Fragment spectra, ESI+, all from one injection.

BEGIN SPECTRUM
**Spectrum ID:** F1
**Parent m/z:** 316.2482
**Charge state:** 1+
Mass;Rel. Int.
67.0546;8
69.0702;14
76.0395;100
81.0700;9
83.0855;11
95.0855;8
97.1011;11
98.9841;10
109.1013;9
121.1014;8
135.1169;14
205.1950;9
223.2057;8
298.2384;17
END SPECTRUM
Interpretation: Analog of 3-hydroxytetradecanoyl glycine (CCCCCCCCCCCC(O)CC(=O)NCC(=O)O); mass difference +14.0157, +CH2. That gives C17H33NO4 ([M+H]+). Reads as one more CH2 (methylated form or homolog). The formula is firmer than the structure. Retention time: 6.2 min.
Annotated peaks: m/z 67.0546 C5H7+; m/z 69.0702 C5H9+; m/z 76.0395 C2H6NO2+; m/z 81.0700 C6H9+; m/z 83.0855 C6H11+; m/z 95.0855 C7H11+; m/z 97.1011 C7H13+; m/z 109.1013 C8H13+; m/z 121.1014 C9H13+; m/z 135.1169 C10H15+; m/z 205.1950 C15H25+; m/z 223.2057 C15H27O+ (loss of C2H7NO3); m/z 298.2384 C17H32NO3+ (loss of H2O)

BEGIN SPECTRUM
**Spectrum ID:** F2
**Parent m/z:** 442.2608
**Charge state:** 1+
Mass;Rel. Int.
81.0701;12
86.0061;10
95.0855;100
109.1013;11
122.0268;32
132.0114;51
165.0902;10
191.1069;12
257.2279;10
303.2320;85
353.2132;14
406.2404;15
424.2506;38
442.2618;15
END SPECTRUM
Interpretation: Likely formula C23H39NO5S ([M+H]+, ion C23H40NO5S+). Estimated probability 0.91. Retention time: 5.6 min.
Annotated peaks: m/z 81.0701 C6H9+; m/z 86.0061 C3H4NS+; m/z 95.0855 C7H11+; m/z 109.1013 C8H13+; m/z 122.0268 C3H8NO2S+; m/z 132.0114 C4H6NO2S+; m/z 165.0902 C10H13O2+; m/z 191.1069 C12H15O2+; m/z 303.2320 C20H31O2+; m/z 406.2404 C23H36NO3S+ (loss of 2 H2O); m/z 424.2506 C23H38NO4S+ (loss of H2O); m/z 442.2618 precursor

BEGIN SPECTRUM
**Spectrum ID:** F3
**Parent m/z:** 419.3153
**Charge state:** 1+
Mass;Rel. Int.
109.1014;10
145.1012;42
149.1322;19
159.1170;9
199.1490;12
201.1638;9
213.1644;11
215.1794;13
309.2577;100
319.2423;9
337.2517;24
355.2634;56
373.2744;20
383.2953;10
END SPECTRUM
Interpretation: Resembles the [M+H]+ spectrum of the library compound (CC(C)C(C)OC(=O)CCC(C)C1CCC2C3CCC4CC(O)CCC4(C)C3CC(=O)C12C, m/z 461.3625); the precursor differs by -C3H6. Formula C26H42O4, [M+H]+. Retention time: 6.8 min.
Annotated peaks: m/z 109.1014 C8H13+; m/z 145.1012 C11H13+; m/z 149.1322 C11H17+; m/z 159.1170 C12H15+; m/z 199.1490 C15H19+; m/z 201.1638 C15H21+; m/z 213.1644 C16H21+; m/z 215.1794 C16H23+; m/z 309.2577 C23H33+; m/z 319.2423 C24H31+; m/z 337.2517 C24H33O+ (loss of C2H10O3); m/z 355.2634 C24H35O2+ (loss of C2H8O2); m/z 373.2744 C24H37O3+ (loss of C2H6O); m/z 383.2953 C26H39O2+ (loss of 2 H2O)

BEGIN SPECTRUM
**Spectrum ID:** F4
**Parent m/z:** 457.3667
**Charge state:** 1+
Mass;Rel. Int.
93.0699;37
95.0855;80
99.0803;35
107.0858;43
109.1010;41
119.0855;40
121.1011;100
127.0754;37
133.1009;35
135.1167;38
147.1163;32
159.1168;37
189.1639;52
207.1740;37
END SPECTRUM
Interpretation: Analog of 22-Hydoxy-2-hopen-1-one (CC(C)(O)C1CCC2(C)C1CCC1(C)C2CCC2C3(C)C(=O)C=CC(C)(C)C3CCC21C); mass difference +15.9949, +O. Formula C30H48O3, [M+H]+. Treat the relationship as a lead only. Retention time: 5.7 min.
Annotated peaks: m/z 93.0699 C7H9+; m/z 95.0855 C7H11+; m/z 99.0803 C6H11O+; m/z 107.0858 C8H11+; m/z 109.1010 C8H13+; m/z 119.0855 C9H11+; m/z 121.1011 C9H13+; m/z 133.1009 C10H13+; m/z 135.1167 C10H15+; m/z 147.1163 C11H15+; m/z 159.1168 C12H15+; m/z 189.1639 C14H21+; m/z 207.1740 C14H23O+

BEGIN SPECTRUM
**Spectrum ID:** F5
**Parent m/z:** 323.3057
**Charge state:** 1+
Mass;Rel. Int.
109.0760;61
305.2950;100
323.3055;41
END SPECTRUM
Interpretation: Ion formula C20H39N2O+; adduct and structure open. Estimated probability 0.99. Retention time: 6.5 min.
Annotated peaks: m/z 109.0760 C6H9N2+; m/z 305.2950 C20H37N2+ (loss of H2O); m/z 323.3055 precursor

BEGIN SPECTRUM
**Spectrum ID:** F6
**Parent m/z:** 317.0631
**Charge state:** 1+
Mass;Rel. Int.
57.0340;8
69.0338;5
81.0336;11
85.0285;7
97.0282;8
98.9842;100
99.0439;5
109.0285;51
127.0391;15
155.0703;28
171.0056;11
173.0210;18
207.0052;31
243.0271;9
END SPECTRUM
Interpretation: Ion formula C9H18O10P+; adduct and structure open. Estimated probability 1.00. Retention time: 6.4 min.
Annotated peaks: m/z 57.0340 C3H5O+; m/z 69.0338 C4H5O+; m/z 81.0336 C5H5O+; m/z 85.0285 C4H5O2+; m/z 97.0282 C5H5O2+; m/z 98.9842 H4O4P+; m/z 99.0439 C5H7O2+; m/z 109.0285 C6H5O2+; m/z 127.0391 C6H7O3+; m/z 155.0703 C8H11O3+; m/z 171.0056 C3H8O6P+; m/z 173.0210 C3H10O6P+; m/z 207.0052 C6H8O6P+; m/z 243.0271 C6H12O8P+ (loss of C3H6O2)

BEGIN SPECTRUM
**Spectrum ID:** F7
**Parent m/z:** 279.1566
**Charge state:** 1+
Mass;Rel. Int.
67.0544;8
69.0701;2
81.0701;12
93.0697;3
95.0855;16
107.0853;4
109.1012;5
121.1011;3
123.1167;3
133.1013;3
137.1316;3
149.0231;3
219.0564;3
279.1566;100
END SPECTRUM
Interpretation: Ion formula C14H24NaO4+; adduct and structure open. Another ion of the same compound would help confirm this. Estimated probability 0.96. Retention time: 5.4 min.
Annotated peaks: m/z 67.0544 C5H7+; m/z 69.0701 C5H9+; m/z 81.0701 C6H9+; m/z 93.0697 C7H9+; m/z 95.0855 C7H11+; m/z 107.0853 C8H11+; m/z 109.1012 C8H13+; m/z 121.1011 C9H13+; m/z 123.1167 C9H15+; m/z 133.1013 C10H13+; m/z 137.1316 C10H17+; m/z 279.1566 precursor

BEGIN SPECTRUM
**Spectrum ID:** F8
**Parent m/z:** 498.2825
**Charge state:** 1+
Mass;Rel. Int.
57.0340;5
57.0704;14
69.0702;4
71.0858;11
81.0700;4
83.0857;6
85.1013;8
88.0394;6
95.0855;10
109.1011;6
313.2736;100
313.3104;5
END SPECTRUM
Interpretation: Ion formula C22H45NO9P+; adduct and structure open. Class: Glycerophospholipids. Estimated probability 1.00. Retention time: 6.0 min.
Annotated peaks: m/z 57.0340 C3H5O+; m/z 57.0704 C4H9+; m/z 69.0702 C5H9+; m/z 71.0858 C5H11+; m/z 81.0700 C6H9+; m/z 83.0857 C6H11+; m/z 85.1013 C6H13+; m/z 88.0394 C3H6NO2+; m/z 95.0855 C7H11+; m/z 109.1011 C8H13+; m/z 313.2736 C19H37O3+; m/z 313.3104 C20H41O2+

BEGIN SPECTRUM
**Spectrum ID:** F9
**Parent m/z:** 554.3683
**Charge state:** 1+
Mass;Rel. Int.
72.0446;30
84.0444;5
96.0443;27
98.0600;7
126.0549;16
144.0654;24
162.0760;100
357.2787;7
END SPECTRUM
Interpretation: Likely formula C30H51NO8 ([M+H]+, ion C30H52NO8+). Class: Steroids and steroid derivatives. Estimated probability 0.91. Retention time: 4.1 min.
Annotated peaks: m/z 72.0446 C3H6NO+; m/z 84.0444 C4H6NO+; m/z 96.0443 C5H6NO+; m/z 98.0600 C5H8NO+; m/z 126.0549 C6H8NO2+; m/z 144.0654 C6H10NO3+; m/z 162.0760 C6H12NO4+; m/z 357.2787 C24H37O2+

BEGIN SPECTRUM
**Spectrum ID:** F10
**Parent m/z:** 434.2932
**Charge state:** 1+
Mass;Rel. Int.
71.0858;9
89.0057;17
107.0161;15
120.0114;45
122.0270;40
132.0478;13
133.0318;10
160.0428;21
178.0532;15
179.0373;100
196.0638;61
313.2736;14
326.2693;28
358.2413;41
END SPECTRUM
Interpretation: Ion formula C22H44NO5S+; adduct and structure open. Class: Carboxylic acids and derivatives. Estimated probability 1.00. Retention time: 6.8 min.
Annotated peaks: m/z 71.0858 C5H11+; m/z 89.0057 C3H5OS+; m/z 107.0161 C3H7O2S+; m/z 120.0114 C3H6NO2S+; m/z 122.0270 C3H8NO2S+; m/z 132.0478 C5H10NOS+; m/z 133.0318 C5H9O2S+; m/z 160.0428 C6H10NO2S+; m/z 178.0532 C6H12NO3S+; m/z 179.0373 C6H11O4S+; m/z 196.0638 C6H14NO4S+; m/z 313.2736 C19H37O3+; m/z 326.2693 C19H36NO3+; m/z 358.2413 C19H36NO3S+ (loss of C3H8O2)

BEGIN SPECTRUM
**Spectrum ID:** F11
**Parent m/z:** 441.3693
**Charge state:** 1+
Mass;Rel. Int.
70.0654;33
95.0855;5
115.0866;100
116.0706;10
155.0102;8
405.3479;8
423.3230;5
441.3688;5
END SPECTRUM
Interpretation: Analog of FA 17:1 amide of ornithine; mass difference +58.0419, +C3H6O. Ion C25H49N2O4+, neutral C25H48N2O4. The formula is firmer than the structure. Retention time: 6.3 min.
Annotated peaks: m/z 70.0654 C4H8N+; m/z 95.0855 C7H11+; m/z 115.0866 C5H11N2O+; m/z 116.0706 C5H10NO2+; m/z 405.3479 C25H45N2O2+ (loss of 2 H2O); m/z 441.3688 precursor

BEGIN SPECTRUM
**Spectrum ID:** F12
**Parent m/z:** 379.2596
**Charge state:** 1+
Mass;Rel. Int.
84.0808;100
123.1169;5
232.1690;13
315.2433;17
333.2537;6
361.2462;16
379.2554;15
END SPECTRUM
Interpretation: C21H35N2O4+ fits the precursor and fragments; [M+H]+ of C21H34N2O4. Structure not assigned. Retention time: 4.1 min.
Annotated peaks: m/z 84.0808 C5H10N+; m/z 123.1169 C9H15+; m/z 232.1690 C15H22NO+; m/z 315.2433 C20H31N2O+ (loss of CH2O2 + H2O); m/z 333.2537 C20H33N2O2+ (loss of CH2O2); m/z 379.2554 precursor

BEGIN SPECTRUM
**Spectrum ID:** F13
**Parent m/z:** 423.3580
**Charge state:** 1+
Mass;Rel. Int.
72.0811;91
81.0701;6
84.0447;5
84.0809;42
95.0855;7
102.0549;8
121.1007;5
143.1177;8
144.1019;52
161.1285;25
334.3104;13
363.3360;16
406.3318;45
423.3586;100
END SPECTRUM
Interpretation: Likely formula C25H46N2O3 ([M+H]+, ion C25H47N2O3+). Estimated probability 0.92. Retention time: 5.9 min.
Annotated peaks: m/z 72.0811 C4H10N+; m/z 81.0701 C6H9+; m/z 84.0447 C4H6NO+; m/z 84.0809 C5H10N+; m/z 95.0855 C7H11+; m/z 102.0549 C4H8NO2+; m/z 121.1007 C9H13+; m/z 143.1177 C7H15N2O+; m/z 144.1019 C7H14NO2+; m/z 161.1285 C7H17N2O2+; m/z 334.3104 C22H40NO+ (loss of C3H7NO2); m/z 363.3360 C23H43N2O+ (loss of C2H4O2); m/z 406.3318 C25H44NO3+ (loss of NH3); m/z 423.3586 precursor

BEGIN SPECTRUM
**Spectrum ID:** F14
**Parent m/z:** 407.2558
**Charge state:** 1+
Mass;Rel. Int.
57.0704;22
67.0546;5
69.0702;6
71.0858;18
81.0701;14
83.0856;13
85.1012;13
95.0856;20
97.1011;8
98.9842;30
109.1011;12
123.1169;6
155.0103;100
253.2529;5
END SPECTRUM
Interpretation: Ion formula C20H40O6P+; adduct and structure open. Class: Glycerophospholipids. Estimated probability 0.96. Retention time: 6.4 min.
Annotated peaks: m/z 57.0704 C4H9+; m/z 67.0546 C5H7+; m/z 69.0702 C5H9+; m/z 71.0858 C5H11+; m/z 81.0701 C6H9+; m/z 83.0856 C6H11+; m/z 85.1012 C6H13+; m/z 95.0856 C7H11+; m/z 97.1011 C7H13+; m/z 98.9842 H4O4P+; m/z 109.1011 C8H13+; m/z 123.1169 C9H15+; m/z 155.0103 C3H8O5P+; m/z 253.2529 C17H33O+

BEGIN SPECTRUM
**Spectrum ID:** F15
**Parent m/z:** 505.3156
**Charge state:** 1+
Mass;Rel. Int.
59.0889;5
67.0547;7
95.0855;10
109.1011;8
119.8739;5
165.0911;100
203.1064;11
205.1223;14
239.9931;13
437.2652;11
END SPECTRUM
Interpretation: Ion formula C29H45O7+; adduct and structure open. Estimated probability 0.98. Retention time: 5.4 min.
Annotated peaks: m/z 67.0547 C5H7+; m/z 95.0855 C7H11+; m/z 109.1011 C8H13+; m/z 165.0911 C10H13O2+; m/z 203.1064 C13H15O2+; m/z 205.1223 C13H17O2+

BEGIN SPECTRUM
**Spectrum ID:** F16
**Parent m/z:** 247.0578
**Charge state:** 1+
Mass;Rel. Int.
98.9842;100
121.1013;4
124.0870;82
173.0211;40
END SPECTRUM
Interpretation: Ion formula C6H16O8P+; adduct and structure open. Another ion of the same compound would help confirm this. Estimated probability 0.95. Retention time: 5.9 min.
Annotated peaks: m/z 98.9842 H4O4P+; m/z 173.0211 C3H10O6P+ (loss of C3H6O2)

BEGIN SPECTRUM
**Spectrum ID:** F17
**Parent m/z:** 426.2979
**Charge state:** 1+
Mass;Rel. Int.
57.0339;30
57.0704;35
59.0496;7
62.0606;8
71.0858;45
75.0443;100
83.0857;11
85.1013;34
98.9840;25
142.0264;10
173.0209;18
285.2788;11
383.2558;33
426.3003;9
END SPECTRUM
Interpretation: Ion formula C20H45NO6P+; adduct and structure open. Class: Glycerophospholipids. Estimated probability 1.00. Retention time: 5.9 min.
Annotated peaks: m/z 57.0339 C3H5O+; m/z 57.0704 C4H9+; m/z 59.0496 C3H7O+; m/z 62.0606 C2H8NO+; m/z 71.0858 C5H11+; m/z 75.0443 C3H7O2+; m/z 83.0857 C6H11+; m/z 85.1013 C6H13+; m/z 98.9840 H4O4P+; m/z 142.0264 C2H9NO4P+; m/z 173.0209 C3H10O6P+; m/z 285.2788 C18H37O2+; m/z 383.2558 C18H40O6P+ (loss of C2H5N); m/z 426.3003 precursor

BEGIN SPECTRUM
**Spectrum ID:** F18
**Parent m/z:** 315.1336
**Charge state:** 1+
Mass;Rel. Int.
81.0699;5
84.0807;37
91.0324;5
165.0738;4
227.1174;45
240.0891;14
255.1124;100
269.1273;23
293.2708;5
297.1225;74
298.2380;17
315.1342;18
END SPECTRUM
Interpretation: Likely formula C17H18N2O4 ([M+H]+, ion C17H19N2O4+). Estimated probability 0.95. Retention time: 4.0 min.
Annotated peaks: m/z 81.0699 C6H9+; m/z 84.0807 C5H10N+; m/z 227.1174 C14H15N2O+ (loss of C3H4O3); m/z 240.0891 C14H12N2O2+•; m/z 255.1124 C15H15N2O2+ (loss of C2H4O2); m/z 297.1225 C17H17N2O3+ (loss of H2O); m/z 315.1342 precursor

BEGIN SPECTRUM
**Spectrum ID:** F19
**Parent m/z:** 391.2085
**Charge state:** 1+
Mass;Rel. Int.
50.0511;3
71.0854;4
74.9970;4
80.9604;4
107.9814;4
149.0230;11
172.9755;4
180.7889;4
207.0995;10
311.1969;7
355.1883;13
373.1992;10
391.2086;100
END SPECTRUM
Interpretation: Ion formula C20H32NaO6+; adduct and structure open. Estimated probability 0.99. Retention time: 4.1 min.
Annotated peaks: m/z 71.0854 C5H11+; m/z 149.0230 C8H5O3+; m/z 207.0995 C10H16NaO3+; m/z 373.1992 C20H30NaO5+ (loss of H2O); m/z 391.2086 precursor

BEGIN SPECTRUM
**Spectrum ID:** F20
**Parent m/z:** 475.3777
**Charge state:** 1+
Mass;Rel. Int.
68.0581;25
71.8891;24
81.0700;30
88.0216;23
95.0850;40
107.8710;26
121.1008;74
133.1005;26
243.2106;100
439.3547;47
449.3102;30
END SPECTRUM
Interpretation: Ion formula C30H51O4+; adduct and structure open. Estimated probability 0.93. Retention time: 4.9 min.
Annotated peaks: m/z 81.0700 C6H9+; m/z 95.0850 C7H11+; m/z 121.1008 C9H13+; m/z 133.1005 C10H13+; m/z 243.2106 C18H27+
Possible structures for C30H50O4 [M+H]+ (probability): Sapelin a, CC(C)(O)C1OCC(C2CCC3(C)C4=CCC5C(C)(C)C(O)CCC5(C)C4CCC23C)CC1O (24%); Ganoderiol A, CC(CCC(O)C(C)(O)CO)C1CCC2(C)C3=CCC4C(C)(CCC(O)C4(C)C)C3=CCC12C (8%); not listed (68%)

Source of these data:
Source given for the study: environmental samples
Instrument: Q Exactive
Method: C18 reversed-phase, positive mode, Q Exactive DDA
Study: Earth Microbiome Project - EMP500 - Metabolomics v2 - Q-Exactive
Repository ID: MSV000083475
